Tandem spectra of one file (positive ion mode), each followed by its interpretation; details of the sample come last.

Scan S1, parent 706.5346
124.9983	0.06 <C2H6O4P+>
184.0738	1.00 <C5H15NO4P+>
185.0750	0.10
340.3147	0.09
367.2801	0.09
461.0660	0.10
521.4557	0.11 <C33H61O4+>
522.4114	0.08
549.4579	0.05
561.1314	0.06
565.5509	0.05
566.5530	0.27 <C36H72NO3+>
568.5533	0.07
618.7869	0.08
662.2887	0.09
667.2340	0.15
668.2552	0.08
669.2441	0.06
704.4604	0.26
706.5442	0.40 <C38H77NO8P+ precursor>
Interpretation: Lipid: PC 30:0 (C38H76NO8P, [M+H]+). Sum composition; the individual chains are not resolved. Observed at 9.7 min.

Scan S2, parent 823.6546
184.0735	0.24
355.2976	0.08
423.2470	0.06 <C25H36NaO4+>
423.3224	1.00
424.3298	0.32
425.3263	0.09
438.5008	0.06
441.3315	0.23 <C27H46NaO3+>
442.3415	0.11
639.4832	0.08 <C42H64NaO3+>
642.5078	0.04
755.5579	0.06
819.5835	0.05
821.5912	0.05
823.6547	0.15 <C54H88NaO4+ precursor>
Interpretation: The ion is C54H88NaO4+. Class: Steroids and steroid derivatives. Confidence 0.94. Observed at 10.6 min.

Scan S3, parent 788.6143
124.9988	0.09 <C2H6O4P+>
184.0733	1.00 <C5H15NO4P+>
185.0752	0.06
198.9662	0.04
211.0970	0.05 <C11H15O4+>
326.2225	0.06
363.7441	0.05
452.0139	0.05
464.1656	0.05
602.5265	0.06 <C35H73NO4P+>
611.4429	0.04
723.5034	0.04
784.5842	0.06
785.5543	0.04
786.5812	0.13
788.6176	0.30 <C44H87NO8P+ precursor>
Interpretation: PC 36:1, C44H86NO8P, [M+H]+; phosphatidylcholine by its class-specific fragments. Observed at 10.7 min.

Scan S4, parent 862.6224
127.0386	0.05
135.1117	0.05
146.9821	0.05
252.2752	0.19
253.2739	0.07
256.2611	0.08 <C16H34NO+>
264.2683	1.00 <C18H34N+>
265.2699	0.24
266.2809	0.06
282.2792	0.28 <C18H36NO+>
441.2924	0.06
466.5416	0.07
502.5044	0.09 <C34H64NO+>
504.4993	0.05
520.5075	0.50 <C34H66NO2+>
521.5084	0.15
523.5313	0.04
538.5208	0.14 <C34H68NO3+>
539.5127	0.04
540.5433	0.09
604.3472	0.05
611.4781	0.04
615.5063	0.03
682.5451	0.04
700.5588	0.04
701.5599	0.04
725.5804	0.05
775.4360	0.04
794.5147	0.06
798.5545	0.03
844.6072	0.24
845.6158	0.16
846.6329	0.07
847.6168	0.03
860.5820	0.04
862.6164	0.18 <C46H88NO13+ precursor>
Interpretation: [M+H]+ of C46H87NO13. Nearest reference: Hex2Cer 18:1;O2/16:0; the fit is partial. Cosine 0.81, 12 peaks. Observed at 11.5 min.

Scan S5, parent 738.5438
120.9712	0.04
137.1378	0.07
164.0080	0.08
184.0762	0.10 <C12H10NO+>
185.9901	0.07
369.2297	0.04
449.1015	0.09
484.3120	0.04
497.3077	0.07 <C27H46O6P+>
513.3251	0.06
577.5150	0.05
578.5217	0.05
601.5289	0.07
603.5199	0.06
675.4077	0.05
695.4515	0.05
699.2153	0.06
701.1948	0.06
735.4790	0.10
736.1675	0.06
736.5247	0.08
736.6856	0.06
738.5486	1.00 <C42H77NO7P+ precursor>
Interpretation: Lipid: PC O-34:5 (C42H76NO7P, [M+H]+). Sum composition; the individual chains are not resolved. Observed at 11.8 min.

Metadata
MS platform: maXis
Clinical group: chronic periodontitis
Time: day 14 (visit 2)
Method: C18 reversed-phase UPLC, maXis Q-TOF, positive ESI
Title: Periodontitis
Accession: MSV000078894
